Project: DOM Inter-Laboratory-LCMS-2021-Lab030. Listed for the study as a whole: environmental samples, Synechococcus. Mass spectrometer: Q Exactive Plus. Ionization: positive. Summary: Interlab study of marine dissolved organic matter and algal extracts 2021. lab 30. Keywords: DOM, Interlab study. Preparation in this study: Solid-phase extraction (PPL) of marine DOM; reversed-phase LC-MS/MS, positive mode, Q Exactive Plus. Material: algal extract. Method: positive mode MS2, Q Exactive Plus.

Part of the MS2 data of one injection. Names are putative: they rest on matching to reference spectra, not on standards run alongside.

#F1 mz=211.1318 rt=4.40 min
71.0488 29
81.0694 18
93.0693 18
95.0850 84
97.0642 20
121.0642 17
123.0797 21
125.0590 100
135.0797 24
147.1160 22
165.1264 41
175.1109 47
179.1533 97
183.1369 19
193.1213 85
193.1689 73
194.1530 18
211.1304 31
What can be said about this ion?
Ion formula C12H19O3+; adduct and structure open.
Peaks:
211.1304 C12H19O3+ precursor
193.1213 C12H17O2+ (loss of H2O)
183.1369 C11H19O2+ (loss of CO)
175.1109 C12H15O+ (loss of 2 H2O)
165.1264 C11H17O+ (loss of CH2O2)
147.1160 C11H15+ (loss of CH2O2 + H2O)
135.0797 C9H11O+ (loss of C3H8O2)
125.0590 C7H9O2+ (loss of C5H10O)
123.0797 C8H11O+ (loss of C4H8O2)
121.0642 C8H9O+ (loss of C4H10O2)
97.0642 C6H9O+
95.0850 C7H11+
93.0693 C7H9+
81.0694 C6H9+
71.0488 C4H7O+

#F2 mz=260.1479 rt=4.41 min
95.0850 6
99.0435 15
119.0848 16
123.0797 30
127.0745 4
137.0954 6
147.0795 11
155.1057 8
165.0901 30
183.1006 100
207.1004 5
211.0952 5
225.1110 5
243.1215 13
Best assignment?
Ion formula C12H22NO5+; adduct and structure open.
Peaks:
243.1215 C12H19O5+ (loss of NH3)
225.1110 C12H17O4+ (loss of H2O + NH3)
211.0952 C11H15O4+ (loss of CH7NO)
207.1004 C12H15O3+ (loss of 2 H2O + NH3)
183.1006 C10H15O3+ (loss of C2H7NO2)
165.0901 C10H13O2+ (loss of C2H9NO3)
155.1057 C9H15O2+
147.0795 C10H11O+
137.0954 C9H13O+
127.0745 C7H11O2+
123.0797 C8H11O+
119.0848 C9H11+
99.0435 C5H7O2+
95.0850 C7H11+

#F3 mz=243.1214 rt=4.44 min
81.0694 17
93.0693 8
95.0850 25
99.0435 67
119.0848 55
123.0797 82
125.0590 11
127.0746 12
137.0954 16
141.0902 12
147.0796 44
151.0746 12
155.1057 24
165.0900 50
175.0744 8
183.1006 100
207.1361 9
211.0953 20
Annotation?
C12H19O5+; most likely C12H18O5 as [M+H]+. No structure assigned.
Peaks:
211.0953 C11H15O4+ (loss of CH4O)
183.1006 C10H15O3+ (loss of C2H4O2)
175.0744 C11H11O2+ (loss of CH8O3)
165.0900 C10H13O2+ (loss of C2H6O3)
155.1057 C9H15O2+ (loss of C3H4O3)
151.0746 C9H11O2+ (loss of C3H8O3)
147.0796 C10H11O+ (loss of C2H8O4)
141.0902 C8H13O2+
137.0954 C9H13O+
127.0746 C7H11O2+
125.0590 C7H9O2+
123.0797 C8H11O+
119.0848 C9H11+
99.0435 C5H7O2+
95.0850 C7H11+
93.0693 C7H9+
81.0694 C6H9+

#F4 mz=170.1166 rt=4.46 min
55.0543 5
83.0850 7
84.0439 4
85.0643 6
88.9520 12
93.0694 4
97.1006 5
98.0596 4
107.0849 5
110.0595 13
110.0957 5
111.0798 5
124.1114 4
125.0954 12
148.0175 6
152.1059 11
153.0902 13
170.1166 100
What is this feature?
Ion formula C9H16NO2+; adduct and structure open.
Peaks:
170.1166 C9H16NO2+ precursor
153.0902 C9H13O2+ (loss of NH3)
152.1059 C9H14NO+ (loss of H2O)
125.0954 C8H13O+ (loss of CH3NO)
124.1114 C8H14N+ (loss of CH2O2)
111.0798 C7H11O+ (loss of C2H5NO)
110.0957 C7H12N+ (loss of C2H4O2)
110.0595 C6H8NO+ (loss of C3H8O)
107.0849 C8H11+ (loss of CH5NO2)
98.0596 C5H8NO+ (loss of C4H8O)
97.1006 C7H13+ (loss of C2H3NO2)
93.0694 C7H9+ (loss of C2H7NO2)
85.0643 C5H9O+ (loss of C4H7NO)
84.0439 C4H6NO+ (loss of C5H10O)
83.0850 C6H11+ (loss of C3H5NO2)
55.0543 C4H7+

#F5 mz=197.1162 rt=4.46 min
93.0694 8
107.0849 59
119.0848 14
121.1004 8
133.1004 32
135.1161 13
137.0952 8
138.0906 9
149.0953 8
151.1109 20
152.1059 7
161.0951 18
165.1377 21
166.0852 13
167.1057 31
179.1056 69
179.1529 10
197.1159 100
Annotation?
C11H17O3+; most likely C11H16O3 as [M+H]+. No structure assigned.
Peaks:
197.1159 C11H17O3+ precursor
179.1056 C11H15O2+ (loss of H2O)
167.1057 C10H15O2+ (loss of CH2O)
161.0951 C11H13O+ (loss of 2 H2O)
151.1109 C10H15O+ (loss of CH2O2)
149.0953 C10H13O+ (loss of CH4O2)
137.0952 C9H13O+ (loss of C2H4O2)
135.1161 C10H15+ (loss of CH2O3)
133.1004 C10H13+ (loss of CH2O2 + H2O)
121.1004 C9H13+ (loss of C2H4O3)
119.0848 C9H11+ (loss of C2H6O3)
107.0849 C8H11+ (loss of C3H6O3)
93.0694 C7H9+

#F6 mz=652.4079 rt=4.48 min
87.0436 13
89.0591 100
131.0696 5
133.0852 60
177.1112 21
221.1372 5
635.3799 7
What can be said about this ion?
Formula C28H58O15, ion [M+NH4]+. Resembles HO-PEG14-OH (OCCOCCOCCOCCOCCOCCOCCOCCOCCOCCOCCOCCOCCOCCO) but not peak for peak; possibly an isomer.
Peaks:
221.1372 C10H21O5+
177.1112 C8H17O4+
133.0852 C6H13O3+
131.0696 C6H11O3+
89.0591 C4H9O2+
87.0436 C4H7O2+

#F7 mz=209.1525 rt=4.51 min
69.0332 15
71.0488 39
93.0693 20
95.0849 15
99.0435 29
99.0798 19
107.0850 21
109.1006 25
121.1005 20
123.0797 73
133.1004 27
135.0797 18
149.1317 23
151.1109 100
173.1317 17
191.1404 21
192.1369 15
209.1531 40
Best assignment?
Ion formula C13H21O2+; adduct and structure open.
Peaks:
209.1531 C13H21O2+ precursor
173.1317 C13H17+ (loss of 2 H2O)
151.1109 C10H15O+ (loss of C3H6O)
149.1317 C11H17+ (loss of C2H4O2)
135.0797 C9H11O+ (loss of C4H10O)
133.1004 C10H13+ (loss of C3H8O2)
123.0797 C8H11O+ (loss of C5H10O)
121.1005 C9H13+ (loss of C4H8O2)
109.1006 C8H13+
107.0850 C8H11+
99.0798 C6H11O+
99.0435 C5H7O2+
95.0849 C7H11+
93.0693 C7H9+
71.0488 C4H7O+
69.0332 C4H5O+

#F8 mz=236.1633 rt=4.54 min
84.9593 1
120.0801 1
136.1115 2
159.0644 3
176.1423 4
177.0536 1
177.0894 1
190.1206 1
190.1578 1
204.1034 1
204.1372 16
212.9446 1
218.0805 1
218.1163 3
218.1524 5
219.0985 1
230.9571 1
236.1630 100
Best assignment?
Ion formula C14H22NO2+; adduct and structure open.
Peaks:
236.1630 C14H22NO2+ precursor
218.1524 C14H20NO+ (loss of H2O)
204.1372 C13H18NO+ (loss of CH4O)
190.1578 C13H20N+ (loss of CH2O2)
190.1206 C12H16NO+ (loss of C2H6O)
177.0894 C11H13O2+ (loss of C3H9N)
176.1423 C12H18N+ (loss of C2H4O2)
136.1115 C9H14N+
120.0801 C8H10N+

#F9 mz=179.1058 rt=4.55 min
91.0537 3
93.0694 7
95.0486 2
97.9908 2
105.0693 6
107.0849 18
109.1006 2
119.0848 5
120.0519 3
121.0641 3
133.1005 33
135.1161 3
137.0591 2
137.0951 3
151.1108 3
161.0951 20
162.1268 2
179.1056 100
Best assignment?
Ion formula C11H15O2+; adduct and structure open. May be an in-source fragment.
Peaks:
179.1056 C11H15O2+ precursor
161.0951 C11H13O+ (loss of H2O)
151.1108 C10H15O+ (loss of CO)
137.0951 C9H13O+ (loss of C2H2O)
137.0591 C8H9O2+ (loss of C3H6)
135.1161 C10H15+ (loss of CO2)
133.1005 C10H13+ (loss of CH2O2)
121.0641 C8H9O+ (loss of C3H6O)
119.0848 C9H11+ (loss of C2H4O2)
109.1006 C8H13+ (loss of C3H2O2)
107.0849 C8H11+ (loss of C3H4O2)
105.0693 C8H9+ (loss of C3H6O2)
95.0486 C6H7O+ (loss of C5H8O)
93.0694 C7H9+ (loss of C4H6O2)
91.0537 C7H7+ (loss of C4H8O2)

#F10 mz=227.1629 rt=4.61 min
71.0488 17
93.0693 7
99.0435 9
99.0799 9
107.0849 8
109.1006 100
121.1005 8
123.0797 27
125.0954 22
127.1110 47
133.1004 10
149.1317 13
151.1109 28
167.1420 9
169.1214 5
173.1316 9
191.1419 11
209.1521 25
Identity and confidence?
Ion formula C13H23O3+; adduct and structure open.
Peaks:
209.1521 C13H21O2+ (loss of H2O)
191.1419 C13H19O+ (loss of 2 H2O)
173.1316 C13H17+ (loss of 3 H2O)
169.1214 C10H17O2+ (loss of C3H6O)
167.1420 C11H19O+ (loss of C2H4O2)
151.1109 C10H15O+ (loss of C3H8O2)
149.1317 C11H17+ (loss of C2H6O3)
133.1004 C10H13+ (loss of C3H10O3)
127.1110 C8H15O+
125.0954 C8H13O+
123.0797 C8H11O+
121.1005 C9H13+
109.1006 C8H13+
107.0849 C8H11+
99.0799 C6H11O+
99.0435 C5H7O2+
93.0693 C7H9+
71.0488 C4H7O+

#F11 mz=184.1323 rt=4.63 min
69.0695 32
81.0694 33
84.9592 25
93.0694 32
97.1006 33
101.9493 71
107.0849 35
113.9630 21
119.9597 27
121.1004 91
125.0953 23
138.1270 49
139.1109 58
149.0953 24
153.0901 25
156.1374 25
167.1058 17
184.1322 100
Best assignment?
Ion formula C10H18NO2+; adduct and structure open.
Peaks:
184.1322 C10H18NO2+ precursor
167.1058 C10H15O2+ (loss of NH3)
156.1374 C9H18NO+ (loss of CO)
153.0901 C9H13O2+ (loss of CH5N)
149.0953 C10H13O+ (loss of H2O + NH3)
139.1109 C9H15O+ (loss of CH3NO)
138.1270 C9H16N+ (loss of CH2O2)
125.0953 C8H13O+ (loss of C2H5NO)
121.1004 C9H13+ (loss of CH5NO2)
107.0849 C8H11+ (loss of C2H7NO2)
97.1006 C7H13+ (loss of C3H5NO2)
93.0694 C7H9+ (loss of C3H9NO2)
81.0694 C6H9+
69.0695 C5H9+

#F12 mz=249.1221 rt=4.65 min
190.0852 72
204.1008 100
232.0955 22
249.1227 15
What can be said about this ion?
Ion formula C13H17N2O3+; adduct and structure open.
Peaks:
249.1227 C13H17N2O3+ precursor
232.0955 C13H14NO3+ (loss of NH3)
204.1008 C12H14NO2+ (loss of CH3NO)
190.0852 C11H12NO2+ (loss of C2H5NO)
